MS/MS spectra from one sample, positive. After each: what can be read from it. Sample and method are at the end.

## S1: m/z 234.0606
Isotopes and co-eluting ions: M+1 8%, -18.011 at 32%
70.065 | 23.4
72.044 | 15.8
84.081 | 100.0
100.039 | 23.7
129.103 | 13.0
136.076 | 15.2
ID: Ion formula probably C8H12NO7+. Estimated probability 0.83. Elutes at 16.4 min. Collision energy 50.
Peak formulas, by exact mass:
100.039 C4H6NO2+
84.081 C5H10N+
72.044 C3H6NO+
70.065 C4H8N+

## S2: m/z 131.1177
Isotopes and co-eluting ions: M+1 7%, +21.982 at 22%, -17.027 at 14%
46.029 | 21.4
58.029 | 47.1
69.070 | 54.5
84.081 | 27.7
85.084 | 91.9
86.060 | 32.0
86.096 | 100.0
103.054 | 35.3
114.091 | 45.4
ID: Likely formula C6H14N2O ([M+H]+, ion C6H15N2O+). Estimated probability 0.94. Elutes at 16.4 min. Collision energy 50.
Ranked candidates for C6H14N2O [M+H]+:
0.45 N-(5-aminopentyl)formamide, NCCCCCNC=O
0.55 something else
Peak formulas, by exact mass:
114.091 C6H12NO+
86.096 C5H12N+
86.060 C4H8NO+
84.081 C5H10N+
69.070 C5H9+
58.029 C2H4NO+
46.029 CH4NO+

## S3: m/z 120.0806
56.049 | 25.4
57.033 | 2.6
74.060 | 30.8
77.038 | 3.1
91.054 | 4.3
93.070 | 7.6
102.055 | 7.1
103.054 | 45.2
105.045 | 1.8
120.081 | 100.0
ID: The ion is C8H10N+. Possibly formed in the source. Estimated probability 1.00. Elutes at 16.4 min. Collision energy 50.
Peak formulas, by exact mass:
120.081 C8H10N+ precursor
103.054 C8H7+
93.070 C7H9+
91.054 C7H7+
77.038 C6H5+
56.049 C3H6N+

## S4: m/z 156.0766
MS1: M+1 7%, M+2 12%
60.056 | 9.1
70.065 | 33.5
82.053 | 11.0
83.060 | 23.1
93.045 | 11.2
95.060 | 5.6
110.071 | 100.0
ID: Formula C6H9N3O2, ion [M+H]+. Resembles histidine (NC(Cc1cnc[nH]1)C(=O)O) but not peak for peak; possibly an isomer. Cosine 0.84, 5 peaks. Elutes at 16.4 min. Collision energy 50.
Peak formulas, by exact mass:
110.071 C5H8N3+
95.060 C5H7N2+
93.045 C5H5N2+
83.060 C4H7N2+

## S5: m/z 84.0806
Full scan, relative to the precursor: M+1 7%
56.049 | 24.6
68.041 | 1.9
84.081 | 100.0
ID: The ion is C5H10N+. Possibly formed in the source. Estimated probability 1.00. Elutes at 16.4 min. Collision energy 50.
Peak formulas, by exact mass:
84.081 C5H10N+ precursor
56.049 C3H6N+

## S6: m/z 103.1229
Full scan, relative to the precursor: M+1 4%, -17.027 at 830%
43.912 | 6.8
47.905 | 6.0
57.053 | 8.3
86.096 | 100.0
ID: Likely formula C5H14N2 ([M+H]+, ion C5H15N2+). Estimated probability 0.92. Elutes at 16.4 min. Collision energy 50.
Ranked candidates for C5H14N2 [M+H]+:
0.34 Cadaverine, NCCCCCN
0.05 Dimethylaminopropylamine, CN(C)CCCN
0.04 N-Isopropylethylenediamine, CC(C)NCCN
0.57 something else
Peak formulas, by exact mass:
86.096 C5H12N+

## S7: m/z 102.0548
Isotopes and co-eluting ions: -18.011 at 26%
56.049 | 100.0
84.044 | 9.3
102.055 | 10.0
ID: The ion is C4H8NO2+. Possibly formed in the source. Estimated probability 1.00. Elutes at 16.4 min. Collision energy 50.
Peak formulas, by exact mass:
102.055 C4H8NO2+ precursor
84.044 C4H6NO+
56.049 C3H6N+

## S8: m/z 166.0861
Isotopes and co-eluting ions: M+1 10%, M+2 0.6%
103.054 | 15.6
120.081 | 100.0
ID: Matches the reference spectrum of Phenylalanine. Formula C9H11NO2, ion [M+H]+, structure NC(Cc1ccccc1)C(=O)O. Elutes at 16.4 min. Collision energy 50.
Peak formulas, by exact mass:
120.081 C8H10N+
103.054 C8H7+

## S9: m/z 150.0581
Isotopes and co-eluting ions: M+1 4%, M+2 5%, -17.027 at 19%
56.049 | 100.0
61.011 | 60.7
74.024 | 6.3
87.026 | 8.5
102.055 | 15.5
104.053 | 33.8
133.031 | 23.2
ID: C5H11NO2S, seen as [M+H]+. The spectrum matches Methionine, C(CC(N)C(=O)O)SC (MSI level 2). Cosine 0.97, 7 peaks. Elutes at 16.4 min. Collision energy 50.
Peak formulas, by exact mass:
133.031 C5H9O2S+
104.053 C4H10NS+
102.055 C4H8NO2+
87.026 C4H7S+
74.024 C2H4NO2+
61.011 C2H5S+
56.049 C3H6N+

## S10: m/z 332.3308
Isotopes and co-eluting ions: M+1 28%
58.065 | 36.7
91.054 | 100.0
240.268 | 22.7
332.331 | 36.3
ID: Benzyl-dimethyl-tetradecylammonium, CCCCCCCCCCCCCC[N+](C)(C)Cc1ccccc1 or a close isomer (C23H42N, [M]+). Estimated probability 0.96. Elutes at 16.4 min. Collision energy 50.
Ranked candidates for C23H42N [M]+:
0.96 Benzyl-dimethyl-tetradecylammonium, CCCCCCCCCCCCCC[N+](C)(C)Cc1ccccc1
0.04 something else
Peak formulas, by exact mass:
332.331 C23H42N+ precursor
240.268 C16H34N+
91.054 C7H7+
58.065 C3H8N+

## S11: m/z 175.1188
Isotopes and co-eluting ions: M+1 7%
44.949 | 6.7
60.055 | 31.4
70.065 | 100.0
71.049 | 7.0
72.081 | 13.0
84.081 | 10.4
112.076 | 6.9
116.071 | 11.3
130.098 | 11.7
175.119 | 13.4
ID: C6H14N4O2, seen as [M+H]+. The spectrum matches Arginine, N=C(N)NCCCC(N)C(=O)O (MSI level 2). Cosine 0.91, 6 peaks. Elutes at 16.4 min. Collision energy 50.
Peak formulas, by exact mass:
175.119 C6H15N4O2+ precursor
130.098 C5H12N3O+
116.071 C5H10NO2+ (*CCCC(N)C(=O)O)
72.081 C4H10N+
71.049 C4H7O+
70.065 C4H8N+

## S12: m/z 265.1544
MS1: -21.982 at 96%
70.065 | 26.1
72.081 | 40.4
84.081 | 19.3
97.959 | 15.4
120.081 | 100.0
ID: Likely formula C14H20N2O3 ([M+H]+, ion C14H21N2O3+). Estimated probability 0.90. Elutes at 16.4 min. Collision energy 50.
Ranked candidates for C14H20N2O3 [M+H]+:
0.29 Valylphenylalanine, CC(C)C(N)C(=O)NC(Cc1ccccc1)C(=O)O
0.11 Phenylalanylvaline, CC(C)C(NC(=O)C(N)Cc1ccccc1)C(=O)O
0.60 something else
Peak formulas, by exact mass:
120.081 C8H10N+
84.081 C5H10N+
72.081 C4H10N+
70.065 C4H8N+

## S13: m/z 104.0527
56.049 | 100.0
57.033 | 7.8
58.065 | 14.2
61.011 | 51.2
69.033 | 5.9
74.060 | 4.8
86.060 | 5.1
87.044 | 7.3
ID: The ion is C4H10NS+. Possibly formed in the source. Estimated probability 1.00. Elutes at 16.4 min. Collision energy 50.
Peak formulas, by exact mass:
61.011 C2H5S+
58.065 C3H8N+
56.049 C3H6N+

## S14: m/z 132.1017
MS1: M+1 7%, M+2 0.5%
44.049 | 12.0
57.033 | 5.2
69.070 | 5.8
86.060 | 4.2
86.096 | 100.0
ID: Tentative: Leucine (C6H13NO2, [M+H]+), CC(C)CC(N)C(=O)O, or a close isomer. The spectrum does not separate it from Norleucine (CCCCC(N)C(=O)O). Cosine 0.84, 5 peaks. Elutes at 16.4 min. Collision energy 50.
Peak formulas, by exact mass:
86.096 C5H12N+
69.070 C5H9+
44.049 C2H6N+

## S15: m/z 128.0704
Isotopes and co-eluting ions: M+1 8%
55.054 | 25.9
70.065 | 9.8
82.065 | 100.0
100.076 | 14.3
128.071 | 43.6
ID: The ion is C6H10NO2+. Estimated probability 1.00. Elutes at 16.4 min. Collision energy 50.
Ranked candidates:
0.31 O=C(O)C1=NCCCC1 as [M+H]+
0.07 Isoguvacine, O=C(O)C1=CCNCC1 as [M+H]+
0.04 O=C(O)C1CCC(O)CN1 as [M+H-H2O]+
0.04 4-Methylene-proline, C=C1CNC(C(=O)O)C1 as [M+H]+
0.54 something else
Peak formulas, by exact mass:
128.071 C6H10NO2+ precursor
100.076 C5H10NO+
82.065 C5H8N+
70.065 C4H8N+
55.054 C4H7+

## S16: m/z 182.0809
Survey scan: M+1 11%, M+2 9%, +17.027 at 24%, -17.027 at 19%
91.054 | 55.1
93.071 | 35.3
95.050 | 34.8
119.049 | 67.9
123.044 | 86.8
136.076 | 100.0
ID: [M+H]+ of Tyrosine (C9H11NO3); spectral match. NC(Cc1ccc(O)cc1)C(=O)O. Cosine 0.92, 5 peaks. Elutes at 16.5 min. Collision energy 50.
Peak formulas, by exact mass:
136.076 C8H10NO+ tyrosine immonium
123.044 C7H7O2+
119.049 C8H7O+
95.050 C6H7O+ (*c1ccc(O)cc1)
91.054 C7H7+ benzyl/tropylium

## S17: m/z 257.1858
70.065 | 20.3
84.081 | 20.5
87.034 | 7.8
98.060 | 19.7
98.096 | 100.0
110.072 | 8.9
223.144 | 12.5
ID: The ion is C13H25N2O3+. Estimated probability 0.97. Elutes at 16.5 min. Collision energy 50.
Peak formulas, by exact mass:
223.144 C12H19N2O2+
98.096 C6H12N+
98.060 C5H8NO+
84.081 C5H10N+
70.065 C4H8N+

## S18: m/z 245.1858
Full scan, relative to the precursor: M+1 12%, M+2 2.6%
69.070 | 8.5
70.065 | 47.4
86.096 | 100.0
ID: Likely formula C12H24N2O3 ([M+H]+, ion C12H25N2O3+). Class: Carboxylic acids and derivatives. Estimated probability 0.94. Elutes at 16.5 min. Collision energy 50.
Peak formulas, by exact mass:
86.096 C5H12N+
70.065 C4H8N+
69.070 C5H9+

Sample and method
MS platform: Thermo Orbitrap Exploris 240
Run type: pooled QC
Run details: material: Bacterial cells
Data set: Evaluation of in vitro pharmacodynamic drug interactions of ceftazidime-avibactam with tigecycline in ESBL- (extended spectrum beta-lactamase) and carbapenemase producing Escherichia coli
